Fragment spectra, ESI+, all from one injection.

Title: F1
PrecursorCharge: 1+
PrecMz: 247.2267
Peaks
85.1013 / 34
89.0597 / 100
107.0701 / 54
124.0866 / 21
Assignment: C14H31O3+; most likely C14H30O3 as [M+H]+. No structure assigned. Estimated probability 0.99. tR 311 s.
Candidates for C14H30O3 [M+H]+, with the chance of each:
  2-(2-decoxyethoxy)ethanol, CCCCCCCCCCOCCOCCO, p=0.58
  2-[2-(8-methylnonoxy)ethoxy]ethanol, CC(C)CCCCCCCOCCOCCO, p=0.05
  something else, p=0.37
Annotated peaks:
  85.1013 C6H13+
  107.0701 C4H11O3+

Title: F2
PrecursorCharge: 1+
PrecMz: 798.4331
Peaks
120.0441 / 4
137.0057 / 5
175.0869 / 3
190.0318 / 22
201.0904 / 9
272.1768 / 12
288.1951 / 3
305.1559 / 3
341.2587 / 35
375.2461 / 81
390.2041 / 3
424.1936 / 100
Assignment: Unknown. tR 319 s.

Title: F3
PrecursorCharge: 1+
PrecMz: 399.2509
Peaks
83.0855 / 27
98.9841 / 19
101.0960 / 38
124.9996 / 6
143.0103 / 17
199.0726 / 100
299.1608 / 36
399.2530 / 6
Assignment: Neutral formula C18H39O7P ([M+H]+); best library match Tri(butoxyethyl)phosphate, SMILES CCCCOCCOP(=O)(OCCOCCCC)OCCOCCCC. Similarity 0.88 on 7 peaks. tR 315 s.
Annotated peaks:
  83.0855 C6H11+
  98.9841 H4O4P+
  101.0960 C6H13O+
  124.9996 C2H6O4P+
  143.0103 C2H8O5P+
  199.0726 C6H16O5P+
  299.1608 C12H28O6P+
  399.2530 C18H40O7P+ precursor

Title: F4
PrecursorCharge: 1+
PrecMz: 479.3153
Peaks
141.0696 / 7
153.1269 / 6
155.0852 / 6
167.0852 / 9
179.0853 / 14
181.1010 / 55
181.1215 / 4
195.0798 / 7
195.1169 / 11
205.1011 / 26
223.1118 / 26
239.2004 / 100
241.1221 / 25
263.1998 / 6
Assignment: Best ion formula, uncertain: C31H43O4+. Estimated probability 0.81. tR 321 s.
Annotated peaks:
  141.0696 C11H9+
  153.1269 C10H17O+
  155.0852 C12H11+
  167.0852 C13H11+
  179.0853 C14H11+
  181.1010 C14H13+
  181.1215 C11H17O2+
  195.0798 C14H11O+
  195.1169 C15H15+
  205.1011 C16H13+
  223.1118 C16H15O+
  239.2004 C15H27O2+
  241.1221 C16H17O2+
  263.1998 C17H27O2+

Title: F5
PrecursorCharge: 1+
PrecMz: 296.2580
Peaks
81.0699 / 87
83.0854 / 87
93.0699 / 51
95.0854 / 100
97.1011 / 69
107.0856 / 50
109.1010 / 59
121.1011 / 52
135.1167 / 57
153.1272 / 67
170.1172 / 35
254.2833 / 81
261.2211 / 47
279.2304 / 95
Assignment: Composition C18H34NO2+; not identified further. Estimated probability 0.97. tR 311 s.
Annotated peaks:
  81.0699 C6H9+
  83.0854 C6H11+
  93.0699 C7H9+
  95.0854 C7H11+
  97.1011 C7H13+
  107.0856 C8H11+
  109.1010 C8H13+
  121.1011 C9H13+
  135.1167 C10H15+
  153.1272 C10H17O+
  170.1172 C9H16NO2+
  261.2211 C18H29O+ (H2O + NH3 lost)
  279.2304 C18H31O2+ (NH3 lost)

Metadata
Sample origin: Pseudomonas
Acquired on: Q Exactive
Preparation in this study: Crude Pseudomonas extract fractionated by SPE (20-100%) and numbered chromatographic fractions; LC-MS/MS on a Q Exactive.
Study design: Bioactivity-guided fractionation of a crude Pseudomonas extract. The extract was separated by solid-phase extraction steps and numbered fractions, which were analysed by LC-MS/MS.
Run details: fraction: 15
Project: Fractions Pseudomonas
